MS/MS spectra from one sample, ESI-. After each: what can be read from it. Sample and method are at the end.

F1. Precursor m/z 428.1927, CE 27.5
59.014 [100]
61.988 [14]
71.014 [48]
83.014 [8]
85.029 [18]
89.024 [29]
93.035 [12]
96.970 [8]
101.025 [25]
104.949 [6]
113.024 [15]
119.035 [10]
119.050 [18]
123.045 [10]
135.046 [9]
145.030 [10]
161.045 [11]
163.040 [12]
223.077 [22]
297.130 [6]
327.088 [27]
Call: Ion formula C20H30NO9-; adduct and structure open. Confidence 0.95.
Peaks: 223.077 = C15H11O2-; 163.040 = C9H7O3-; 161.045 = C6H9O5-; 145.030 = C9H5O2-; 135.046 = C8H7O2-; 123.045 = C7H7O2-; 119.050 = C8H7O-; 119.035 = C4H7O4-; 113.024 = C5H5O3-; 101.025 = C4H5O3-; 93.035 = C6H5O-; 89.024 = C3H5O3-; 85.029 = C4H5O2-; 83.014 = C4H3O2-; 71.014 = C3H3O2-; 59.014 = C2H3O2-

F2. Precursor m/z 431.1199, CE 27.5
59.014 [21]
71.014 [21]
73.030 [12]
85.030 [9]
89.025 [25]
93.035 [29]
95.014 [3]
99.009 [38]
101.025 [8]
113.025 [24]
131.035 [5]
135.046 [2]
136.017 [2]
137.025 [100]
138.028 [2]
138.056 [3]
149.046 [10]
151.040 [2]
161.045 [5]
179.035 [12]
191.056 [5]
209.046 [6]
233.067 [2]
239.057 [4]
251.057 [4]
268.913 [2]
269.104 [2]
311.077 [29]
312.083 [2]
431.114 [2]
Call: Ion C18H23O12-, likely [M-H]- of C18H24O12; structure open. Confidence 0.99.
Candidates for C18H24O12 [M-H]-, with the chance of each: 13% O=C(OC1OC(CO)C(O)C(O)C1OC1OCC(O)(CO)C1O)c1ccc(O)cc1 (in silico); 4% Apiosylglucosyl 4-hydroxybenzoate, O=C(OC1OC(COC2OCC(O)(CO)C2O)C(O)C(O)C1O)c1ccc(O)cc1; 83% none of these
Peaks: 311.077 = C14H15O8-; 209.046 = C10H9O5-; 191.056 = C7H11O6-; 179.035 = C9H7O4-; 161.045 = C6H9O5-; 149.046 = C5H9O5-; 137.025 = C7H5O3-; 131.035 = C5H7O4-; 113.025 = C5H5O3-; 101.025 = C4H5O3-; 99.009 = C4H3O3-; 93.035 = C6H5O-; 89.025 = C3H5O3-; 85.030 = C4H5O2-; 73.030 = C3H5O2-; 71.014 = C3H3O2-; 59.014 = C2H3O2-

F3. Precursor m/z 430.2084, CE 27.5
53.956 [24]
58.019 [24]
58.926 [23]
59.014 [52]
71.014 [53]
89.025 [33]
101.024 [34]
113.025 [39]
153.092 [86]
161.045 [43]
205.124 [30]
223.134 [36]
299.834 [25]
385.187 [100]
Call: Ion formula C20H32NO9-; adduct and structure open. Confidence 0.95.
Peaks: 385.187 = C19H29O8- (loss of CH3NO); 223.134 = C13H19O3-; 205.124 = C13H17O2-; 161.045 = C6H9O5-; 153.092 = C9H13O2-; 113.025 = C5H5O3-; 101.024 = C4H5O3-; 89.025 = C3H5O3-; 71.014 = C3H3O2-; 59.014 = C2H3O2-

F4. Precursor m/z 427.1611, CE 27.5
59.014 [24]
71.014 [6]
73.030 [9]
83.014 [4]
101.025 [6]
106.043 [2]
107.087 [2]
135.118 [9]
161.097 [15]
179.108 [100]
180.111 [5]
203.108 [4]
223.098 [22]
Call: Ion C20H27O10-, likely [M-H]- of C20H28O10; structure open. Confidence 0.96.
Peaks: 223.098 = C12H15O4-; 179.108 = C11H15O2-; 161.097 = C11H13O-; 135.118 = C10H15-; 101.025 = C4H5O3-; 83.014 = C4H3O2-; 73.030 = C3H5O2-; 71.014 = C3H3O2-; 59.014 = C2H3O2-

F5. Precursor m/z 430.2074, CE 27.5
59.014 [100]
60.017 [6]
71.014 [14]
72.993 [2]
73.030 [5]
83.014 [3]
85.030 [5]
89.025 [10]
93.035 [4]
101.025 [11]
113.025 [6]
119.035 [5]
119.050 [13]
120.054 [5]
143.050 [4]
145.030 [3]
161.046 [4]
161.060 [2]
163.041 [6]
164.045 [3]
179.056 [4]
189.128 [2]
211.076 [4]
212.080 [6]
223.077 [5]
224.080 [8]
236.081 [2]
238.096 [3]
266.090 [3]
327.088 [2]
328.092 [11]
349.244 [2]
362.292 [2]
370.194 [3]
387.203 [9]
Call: Ion formula C20H32NO9-; adduct and structure open. Confidence 0.96.
Peaks: 387.203 = C19H31O8- (loss of HNCO); 223.077 = C15H11O2-; 211.076 = C14H11O2-; 163.041 = C9H7O3-; 119.050 = C8H7O-; 119.035 = C4H7O4-; 113.025 = C5H5O3-; 101.025 = C4H5O3-; 93.035 = C6H5O-; 89.025 = C3H5O3-; 85.030 = C4H5O2-; 73.030 = C3H5O2-; 71.014 = C3H3O2-; 59.014 = C2H3O2-

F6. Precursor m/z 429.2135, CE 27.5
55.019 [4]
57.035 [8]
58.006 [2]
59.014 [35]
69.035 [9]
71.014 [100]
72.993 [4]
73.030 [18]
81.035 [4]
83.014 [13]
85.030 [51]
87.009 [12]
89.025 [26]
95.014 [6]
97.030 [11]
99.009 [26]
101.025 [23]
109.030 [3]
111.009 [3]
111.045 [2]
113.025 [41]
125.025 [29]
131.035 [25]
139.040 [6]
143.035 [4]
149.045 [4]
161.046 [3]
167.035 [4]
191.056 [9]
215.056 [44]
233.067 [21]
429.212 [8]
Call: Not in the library, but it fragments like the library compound (CC1(C)C2CC=C(COC3OC(COC4OCC(O)(CO)C4O)C(O)C(O)C3O)C1C2) offset by -15.9949 = -O. So [M-H]- of C21H34O9. The link is tentative. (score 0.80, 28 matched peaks).
Peaks: 429.212 = C21H33O9- precursor; 233.067 = C9H13O7-; 191.056 = C7H11O6-; 161.046 = C6H9O5-; 149.045 = C5H9O5-; 143.035 = C6H7O4-; 131.035 = C5H7O4-; 125.025 = C6H5O3-; 113.025 = C5H5O3-; 111.009 = C5H3O3-; 109.030 = C6H5O2-; 101.025 = C4H5O3-; 99.009 = C4H3O3-; 97.030 = C5H5O2-; 95.014 = C5H3O2-; 89.025 = C3H5O3-; 87.009 = C3H3O3-; 85.030 = C4H5O2-; 83.014 = C4H3O2-; 81.035 = C5H5O-; 73.030 = C3H5O2-; 72.993 = C2HO3-; 71.014 = C3H3O2-; 69.035 = C4H5O-; 59.014 = C2H3O2-; 57.035 = C3H5O-; 55.019 = C3H3O-

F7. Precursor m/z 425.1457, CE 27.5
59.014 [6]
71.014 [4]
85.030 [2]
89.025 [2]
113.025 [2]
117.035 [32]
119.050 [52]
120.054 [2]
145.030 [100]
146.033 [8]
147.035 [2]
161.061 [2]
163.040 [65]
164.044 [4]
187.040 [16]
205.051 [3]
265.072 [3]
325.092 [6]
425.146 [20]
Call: Ion C20H25O10-, likely [M-H]- of C20H26O10; structure open. Confidence 0.96.
Peaks: 425.146 = C20H25O10- precursor; 187.040 = C11H7O3-; 163.040 = C9H7O3-; 145.030 = C9H5O2-; 119.050 = C8H7O-; 117.035 = C8H5O-; 71.014 = C3H3O2-; 59.014 = C2H3O2-

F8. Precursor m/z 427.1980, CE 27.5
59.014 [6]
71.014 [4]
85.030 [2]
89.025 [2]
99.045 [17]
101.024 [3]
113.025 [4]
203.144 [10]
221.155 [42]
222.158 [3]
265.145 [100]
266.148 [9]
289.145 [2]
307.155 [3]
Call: Ion C21H31O9-, likely [M-H]- of C21H32O9; structure open. Likely class: Prenol lipids. Confidence 0.99.
Peaks: 265.145 = C15H21O4-; 221.155 = C14H21O2-; 203.144 = C14H19O-; 99.045 = C5H7O2-; 71.014 = C3H3O2-; 59.014 = C2H3O2-

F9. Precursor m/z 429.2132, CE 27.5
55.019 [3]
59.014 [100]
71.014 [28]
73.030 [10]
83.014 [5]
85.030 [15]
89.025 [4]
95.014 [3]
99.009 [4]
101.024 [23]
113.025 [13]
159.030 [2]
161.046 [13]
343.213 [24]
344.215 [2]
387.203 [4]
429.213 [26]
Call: Ion C21H33O9-, likely [M-H]- of C21H34O9; structure open. Confidence 0.96.
Peaks: 429.213 = C21H33O9- precursor; 343.213 = C18H31O6- (loss of C3H2O3); 161.046 = C6H9O5-; 113.025 = C5H5O3-; 101.024 = C4H5O3-; 99.009 = C4H3O3-; 89.025 = C3H5O3-; 85.030 = C4H5O2-; 83.014 = C4H3O2-; 73.030 = C3H5O2-; 71.014 = C3H3O2-; 59.014 = C2H3O2-

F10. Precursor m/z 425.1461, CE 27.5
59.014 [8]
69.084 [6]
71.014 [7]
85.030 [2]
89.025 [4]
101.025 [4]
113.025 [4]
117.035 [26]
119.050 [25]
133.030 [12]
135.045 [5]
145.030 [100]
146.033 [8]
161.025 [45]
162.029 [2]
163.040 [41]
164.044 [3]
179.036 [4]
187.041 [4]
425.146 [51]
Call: Ion C20H25O10-, likely [M-H]- of C20H26O10; structure open. Confidence 0.94.
Peaks: 425.146 = C20H25O10- precursor; 187.041 = C11H7O3-; 163.040 = C9H7O3-; 161.025 = C9H5O3-; 145.030 = C9H5O2-; 135.045 = C8H7O2-; 133.030 = C8H5O2-; 119.050 = C8H7O-; 117.035 = C8H5O-; 113.025 = C5H5O3-; 71.014 = C3H3O2-; 59.014 = C2H3O2-

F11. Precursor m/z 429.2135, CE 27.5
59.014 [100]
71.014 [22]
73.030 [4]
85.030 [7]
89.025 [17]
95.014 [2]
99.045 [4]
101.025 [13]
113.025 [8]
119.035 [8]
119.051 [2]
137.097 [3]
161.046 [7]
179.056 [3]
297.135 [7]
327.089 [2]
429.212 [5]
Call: Ion C21H33O9-, likely [M-H]- of C21H34O9; structure open. Confidence 0.72.
Peaks: 429.212 = C21H33O9- precursor; 297.135 = C15H21O6-; 161.046 = C6H9O5-; 119.035 = C4H7O4-; 113.025 = C5H5O3-; 101.025 = C4H5O3-; 99.045 = C5H7O2-; 89.025 = C3H5O3-; 85.030 = C4H5O2-; 73.030 = C3H5O2-; 71.014 = C3H3O2-; 59.014 = C2H3O2-

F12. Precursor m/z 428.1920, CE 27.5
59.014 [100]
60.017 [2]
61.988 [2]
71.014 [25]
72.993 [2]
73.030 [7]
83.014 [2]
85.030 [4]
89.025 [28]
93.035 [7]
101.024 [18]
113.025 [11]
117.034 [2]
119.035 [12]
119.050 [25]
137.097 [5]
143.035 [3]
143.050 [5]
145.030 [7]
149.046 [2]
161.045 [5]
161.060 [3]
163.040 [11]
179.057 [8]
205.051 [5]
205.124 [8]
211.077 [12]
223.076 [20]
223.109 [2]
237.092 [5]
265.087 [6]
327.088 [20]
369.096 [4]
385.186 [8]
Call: Ion formula C20H30NO9-; adduct and structure open. Confidence 0.95.
Peaks: 265.087 = C17H13O3-; 223.076 = C15H11O2-; 211.077 = C14H11O2-; 205.124 = C13H17O2-; 205.051 = C11H9O4-; 179.057 = C6H11O6-; 163.040 = C9H7O3-; 161.045 = C6H9O5-; 145.030 = C9H5O2-; 143.050 = C10H7O-; 137.097 = C9H13O-; 119.050 = C8H7O-; 119.035 = C4H7O4-; 113.025 = C5H5O3-; 101.024 = C4H5O3-; 93.035 = C6H5O-; 89.025 = C3H5O3-; 73.030 = C3H5O2-; 71.014 = C3H3O2-; 59.014 = C2H3O2-

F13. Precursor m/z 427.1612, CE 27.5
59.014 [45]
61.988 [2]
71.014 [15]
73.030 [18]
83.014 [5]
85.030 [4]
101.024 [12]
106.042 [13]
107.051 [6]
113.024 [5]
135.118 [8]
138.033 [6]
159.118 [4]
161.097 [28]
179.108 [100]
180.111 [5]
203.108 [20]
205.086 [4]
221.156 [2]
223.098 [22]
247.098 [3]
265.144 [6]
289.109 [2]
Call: Ion C20H27O10-, likely [M-H]- of C20H28O10; structure open. Confidence 0.94.
Peaks: 223.098 = C12H15O4-; 203.108 = C13H15O2-; 179.108 = C11H15O2-; 161.097 = C11H13O-; 159.118 = C12H15-; 135.118 = C10H15-; 113.024 = C5H5O3-; 107.051 = C7H7O-; 106.042 = C7H6O-•; 101.024 = C4H5O3-; 85.030 = C4H5O2-; 83.014 = C4H3O2-; 73.030 = C3H5O2-; 71.014 = C3H3O2-; 59.014 = C2H3O2-

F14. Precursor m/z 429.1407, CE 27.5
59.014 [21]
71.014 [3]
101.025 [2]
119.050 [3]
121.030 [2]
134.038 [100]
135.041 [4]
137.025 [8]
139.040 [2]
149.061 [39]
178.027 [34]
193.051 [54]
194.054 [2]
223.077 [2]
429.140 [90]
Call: Ion C19H25O11-, likely [M-H]- of C19H26O11; structure open. Confidence 1.00.
Candidates for C19H26O11 [M-H]-, with the chance of each: 4% Regaloside F, COc1cc(C=CC(=O)OCC(O)COC2OC(CO)C(O)C(O)C2O)ccc1O; 4% COc1cc(C=CC(=O)O)ccc1OC(CO)COC1OC(CO)C(O)C(O)C1O (in silico); 3% COc1ccc(C=CC(=O)OCC(O)COC2OC(CO)C(O)C(O)C2O)cc1O (in silico); 89% none of these
Peaks: 429.140 = C19H25O11- precursor; 193.051 = C10H9O4-; 178.027 = C9H6O4-•; 149.061 = C9H9O2-; 137.025 = C7H5O3-; 134.038 = C8H6O2-•; 59.014 = C2H3O2-

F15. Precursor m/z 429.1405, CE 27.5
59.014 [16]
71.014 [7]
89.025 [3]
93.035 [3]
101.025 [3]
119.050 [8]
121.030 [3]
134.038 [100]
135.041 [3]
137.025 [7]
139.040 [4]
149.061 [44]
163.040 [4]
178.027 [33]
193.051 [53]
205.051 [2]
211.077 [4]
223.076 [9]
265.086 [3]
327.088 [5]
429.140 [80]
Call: Ion C19H25O11-, likely [M-H]- of C19H26O11; structure open. Confidence 0.98.
Candidates for C19H26O11 [M-H]-, with the chance of each: 4% Regaloside F, COc1cc(C=CC(=O)OCC(O)COC2OC(CO)C(O)C(O)C2O)ccc1O; 4% COc1cc(C=CC(=O)O)ccc1OC(CO)COC1OC(CO)C(O)C(O)C1O (in silico); 3% COc1ccc(C=CC(=O)OCC(O)COC2OC(CO)C(O)C(O)C2O)cc1O (in silico); 89% none of these
Peaks: 429.140 = C19H25O11- precursor; 327.088 = C18H15O6-; 223.076 = C15H11O2-; 211.077 = C14H11O2-; 193.051 = C10H9O4-; 178.027 = C9H6O4-•; 163.040 = C9H7O3-; 149.061 = C9H9O2-; 137.025 = C7H5O3-; 134.038 = C8H6O2-•; 119.050 = C8H7O-; 71.014 = C3H3O2-; 59.014 = C2H3O2-

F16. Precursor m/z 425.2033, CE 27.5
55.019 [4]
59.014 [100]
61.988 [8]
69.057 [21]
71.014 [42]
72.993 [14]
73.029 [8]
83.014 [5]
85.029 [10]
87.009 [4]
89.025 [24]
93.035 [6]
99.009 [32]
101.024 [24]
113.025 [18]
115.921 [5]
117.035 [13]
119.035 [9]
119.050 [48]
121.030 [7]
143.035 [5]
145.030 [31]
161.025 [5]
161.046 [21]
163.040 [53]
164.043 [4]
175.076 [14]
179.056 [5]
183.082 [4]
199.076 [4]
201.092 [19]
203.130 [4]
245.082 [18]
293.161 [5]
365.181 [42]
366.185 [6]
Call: Ion formula C18H33O11-; adduct and structure open. Confidence 1.00.
Peaks: 365.181 = C16H29O9- (loss of C2H4O2); 293.161 = C13H25O7-; 203.130 = C10H19O4-; 201.092 = C13H13O2-; 183.082 = C13H11O-; 179.056 = C6H11O6-; 175.076 = C11H11O2-; 163.040 = C9H7O3-; 161.046 = C6H9O5-; 161.025 = C9H5O3-; 145.030 = C9H5O2-; 143.035 = C6H7O4-; 121.030 = C7H5O2-; 119.050 = C8H7O-; 119.035 = C4H7O4-; 117.035 = C8H5O-; 113.025 = C5H5O3-; 101.024 = C4H5O3-; 99.009 = C4H3O3-; 93.035 = C6H5O-; 89.025 = C3H5O3-; 87.009 = C3H3O3-; 85.029 = C4H5O2-; 83.014 = C4H3O2-; 73.029 = C3H5O2-; 72.993 = C2HO3-; 71.014 = C3H3O2-; 59.014 = C2H3O2-

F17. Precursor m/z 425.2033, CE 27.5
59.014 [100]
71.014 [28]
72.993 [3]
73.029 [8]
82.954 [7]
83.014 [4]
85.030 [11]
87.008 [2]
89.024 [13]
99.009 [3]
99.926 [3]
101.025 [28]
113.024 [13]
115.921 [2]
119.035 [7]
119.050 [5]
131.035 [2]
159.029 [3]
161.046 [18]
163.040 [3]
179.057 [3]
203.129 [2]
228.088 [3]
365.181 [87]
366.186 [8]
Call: Ion formula C18H33O11-; adduct and structure open. Confidence 1.00.
Peaks: 365.181 = C16H29O9- (loss of C2H4O2); 161.046 = C6H9O5-; 119.050 = C8H7O-; 119.035 = C4H7O4-; 113.024 = C5H5O3-; 101.025 = C4H5O3-; 89.024 = C3H5O3-; 85.030 = C4H5O2-; 73.029 = C3H5O2-; 71.014 = C3H3O2-; 59.014 = C2H3O2-

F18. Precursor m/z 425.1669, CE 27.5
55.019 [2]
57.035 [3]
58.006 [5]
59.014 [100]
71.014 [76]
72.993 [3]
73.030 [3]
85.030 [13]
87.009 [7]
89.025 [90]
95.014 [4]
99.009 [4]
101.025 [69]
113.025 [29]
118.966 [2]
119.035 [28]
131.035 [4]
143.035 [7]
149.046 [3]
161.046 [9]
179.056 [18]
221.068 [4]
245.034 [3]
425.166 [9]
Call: Ion C17H29O12-, likely [M-H]- of C17H30O12; structure open. Confidence 0.79.
Peaks: 425.166 = C17H29O12- precursor; 221.068 = C8H13O7-; 179.056 = C6H11O6-; 161.046 = C6H9O5-; 143.035 = C6H7O4-; 119.035 = C4H7O4-; 113.025 = C5H5O3-; 101.025 = C4H5O3-; 89.025 = C3H5O3-; 87.009 = C3H3O3-; 85.030 = C4H5O2-; 71.014 = C3H3O2-; 59.014 = C2H3O2-

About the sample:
Study organism: Lygodium japonicum
MS platform: Q Exactive
Dataset: Reference metabolome of Lygodium japonicum, several tissues, redundant spectra removed
